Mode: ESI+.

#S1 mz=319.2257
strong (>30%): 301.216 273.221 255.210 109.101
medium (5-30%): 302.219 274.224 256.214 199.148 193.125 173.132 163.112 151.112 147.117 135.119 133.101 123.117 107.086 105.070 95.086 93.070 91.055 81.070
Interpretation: No annotation. tR 4.5 min.

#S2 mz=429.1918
strong (>30%): 133.065 [C9H9O+] 119.086 [C9H11+]
medium (5-30%): 227.131 189.112 [C9H17O4+] 147.065 [C6H11O4+] 135.080 [C9H11O+] 134.068 129.056 125.096 [C8H13O+] 123.081 [C8H11O+] 120.090 111.044 [C6H7O2+] 109.101 [C8H13+] 107.086 [C8H11+] 105.071 99.044 [C5H7O2+] 97.102 [C7H13+] 95.087 93.070 [C7H9+] 83.050 [C5H7O+] 81.070 [C6H9+] 81.034 [C5H5O+]
Interpretation: Composition C24H29O7+; not identified further. tR 4.4 min.

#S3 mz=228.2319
strong (>30%): 228.232 [C14H30NO+ (precursor)]
medium (5-30%): 109.101 [C8H13+ (loss of C6H17NO)]
weak (<5%): 212.240 210.221 [C14H28N+ (loss of H2O)] 183.177 173.118 133.103 125.097 123.117 [C9H15+ (loss of C5H15NO)] 119.087 110.106 107.087 102.093 97.101 [C7H13+ (loss of C7H17NO)] 95.086 [C7H11+ (loss of C7H19NO)] 93.071 91.056 85.102 [C6H13+ (loss of C8H17NO)] 84.082 83.086 [C6H11+ (loss of C8H19NO)] 81.070 [C6H9+ (loss of C8H21NO)] 76.077
Interpretation: Composition C14H30NO+; not identified further. Possibly formed in the source. tR 4.4 min.

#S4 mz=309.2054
strong (>30%): 309.208 [C18H29O4+ (precursor)] 291.195 [C18H27O3+ (loss of H2O)] 141.070 123.081 [C8H11O+ (loss of C10H18O3)] 107.086 [C8H11+] 99.044 [C5H7O2+] 95.086 [C7H11+] 93.070 [C7H9+]
medium (5-30%): 293.215 275.204 273.185 193.122 [C12H17O2+ (loss of C6H12O2)] 142.073 135.117 [C10H15+ (loss of C8H14O4)] 125.096 [C8H13O+ (loss of C10H16O3)] 121.101 [C9H13+ (loss of C9H16O4)] 119.086 [C9H11+ (loss of C9H18O4)] 109.101 [C8H13+] 109.065 [C7H9O+] 105.070 [C8H9+] 99.081 [C6H11O+] 81.070 [C6H9+]
Interpretation: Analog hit: FA 18:3;O2 | [M+H-H2O]+ | delta +15.9949 | +O. That gives C18H29O4+. The formula is firmer than the structure. tR 4.4 min.

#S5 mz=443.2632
strong (>30%): 443.262 [C23H39O8+ (precursor)] 227.127 [C12H19O4+] 217.143 [C11H21O4+] 189.112 [C9H17O4+] 153.127 [C10H17O+] 135.117 [C10H15+] 125.096 [C8H13O+] 107.086 [C8H11+] 97.102 [C7H13+] 95.086 [C7H11+] 93.070 [C7H9+] 89.060 [C4H9O2+] 83.086 [C6H11+] 81.070 [C6H9+]
medium (5-30%): 425.254 [C23H37O7+ (loss of H2O)] 255.162 133.101 121.101 [C9H13+] 111.081 [C7H11O+] 109.101 [C8H13+] 99.044 [C5H7O2+] 97.065 [C6H9O+]
Interpretation: Composition C23H39O8+; not identified further. Possibly formed in the source. tR 4.5 min.

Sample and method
Source given for the study: environmental samples
MS platform: Q Exactive
Setting: roommates apartment
Material: surface swab
Extract: 50% ethanol swab
Data set: MS Human Habitat Group 4
MassIVE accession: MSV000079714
